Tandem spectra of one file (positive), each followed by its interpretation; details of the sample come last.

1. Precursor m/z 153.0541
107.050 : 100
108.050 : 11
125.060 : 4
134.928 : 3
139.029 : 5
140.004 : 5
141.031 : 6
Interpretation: Likely formula C8H8O3 ([M+H]+, ion C8H9O3+). (p = 0.94). RT 1.4 min.
Assigned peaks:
- 107.050 C7H7O+
Ranked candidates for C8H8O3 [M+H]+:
- 4-hydroxyphenylacetic acid, O=C(O)Cc1ccc(O)cc1 (0.07)
- Phenoxyacetic acid, O=C(O)COc1ccccc1 (0.07)
- 3-Hydroxyphenylacetic acid, O=C(O)Cc1cccc(O)c1 (0.05)
- Mandelic acid, O=C(O)C(O)c1ccccc1 (0.04)
- none of these (0.77)

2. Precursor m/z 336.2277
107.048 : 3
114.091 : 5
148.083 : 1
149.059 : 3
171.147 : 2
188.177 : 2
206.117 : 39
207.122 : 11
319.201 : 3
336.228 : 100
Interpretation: Likely formula C18H29N3O3 ([M+H]+, ion C18H30N3O3+). Class: Phenols. (p = 0.95). RT 1.5 min.
Assigned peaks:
- 114.091 C6H12NO+
- 206.117 C12H16NO2+
- 319.201 C18H27N2O3+
- 336.228 C18H30N3O3+ (precursor)
Ranked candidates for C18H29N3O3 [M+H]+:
- CC(=O)NCCCCNCCCNC(=O)CCc1ccc(O)cc1 (in silico) (0.22)
- none of these (0.78)

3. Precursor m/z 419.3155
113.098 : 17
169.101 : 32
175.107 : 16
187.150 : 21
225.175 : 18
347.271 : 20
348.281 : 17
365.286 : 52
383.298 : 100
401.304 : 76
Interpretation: The ion is C26H43O4+. (p = 0.95). RT 4.1 min.
Assigned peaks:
- 169.101 C13H13+
- 348.281 C26H36+•
- 365.286 C26H37O+
- 383.298 C26H39O2+
- 401.304 C26H41O3+
Ranked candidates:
- CCC1C(O)C2C3CCC(C(C)CCC(=O)O)C3(C)CC(O)C2C2(C)CCC(O)CC12 as [M+H-H2O]+ (0.19)
- CCC1C(=O)C2C3CCC(C(C)CCC(=O)O)C3(C)CCC2C2(C)CCC(O)CC12 as [M+H]+ (0.15)
- CC=C1C(O)C2C(CCC3(C)C(C(C)CCC(=O)O)CCC23)C2(C)CCC(O)CC12 as [M+H]+ (0.05)
- CC(CCCCC(=O)O)C1CCC2C3C(=O)CC4CC(O)CCC4(C)C3CCC12C as [M+H]+ (in silico) (0.05)
- none of these (0.56)

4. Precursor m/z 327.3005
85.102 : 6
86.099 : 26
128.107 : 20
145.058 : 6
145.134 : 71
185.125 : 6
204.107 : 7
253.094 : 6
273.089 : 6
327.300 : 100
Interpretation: The ion is C19H39N2O2+. (p = 0.97). RT 5.5 min.
Assigned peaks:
- 85.102 C6H13+
- 128.107 C7H14NO+
- 145.134 C7H17N2O+
- 327.300 C19H39N2O2+ (precursor)
Ranked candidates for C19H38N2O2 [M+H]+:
- CCCCCCCCCCCC(=O)NCCCCCNC(C)=O (in silico) (0.13)
- none of these (0.87)

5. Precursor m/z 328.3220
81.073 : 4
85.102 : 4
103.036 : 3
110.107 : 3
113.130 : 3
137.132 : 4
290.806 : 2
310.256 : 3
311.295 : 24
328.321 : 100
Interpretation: The ion is C20H42NO2+. (p = 0.98). RT 7.3 min.
Assigned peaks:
- 85.102 C6H13+
- 137.132 C10H17+
- 311.295 C20H39O2+
- 328.321 C20H42NO2+ (precursor)

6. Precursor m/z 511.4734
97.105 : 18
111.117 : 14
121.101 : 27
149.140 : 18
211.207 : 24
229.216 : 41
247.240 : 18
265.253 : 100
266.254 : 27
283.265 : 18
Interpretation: The ion is C32H63O4+. Class: Fatty Acyls. (p = 0.91). RT 10.0 min.
Assigned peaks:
- 111.117 C8H15+
- 121.101 C9H13+
- 211.207 C14H27O+
- 229.216 C14H29O2+
- 265.253 C18H33O+
- 283.265 C18H35O2+

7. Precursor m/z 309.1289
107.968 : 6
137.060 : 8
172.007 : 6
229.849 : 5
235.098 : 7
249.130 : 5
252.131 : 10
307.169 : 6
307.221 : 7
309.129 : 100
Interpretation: Not annotated. RT 10.2 min.

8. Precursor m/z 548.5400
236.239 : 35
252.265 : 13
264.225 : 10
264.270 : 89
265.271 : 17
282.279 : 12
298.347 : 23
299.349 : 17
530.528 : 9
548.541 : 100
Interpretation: The ion is C36H70NO2+. Class: Sphingolipids. (p = 0.98). RT 10.5 min.
Assigned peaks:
- 236.239 C16H30N+
- 264.270 C18H34N+
- 282.279 C18H36NO+
- 298.347 C20H44N+
- 548.541 C36H70NO2+ (precursor)

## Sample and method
Sample origin: Homo sapiens
Mass spectrometer: impact
Sample metadata: clinical group: healthy; extract: ethanol-water (9:1); time: day 0; material: feces; method: C18 reverse phase, ESI positive, Maxis Impact HD
Data set: Malawi Legume Study
Tags: Stool, metabolomics
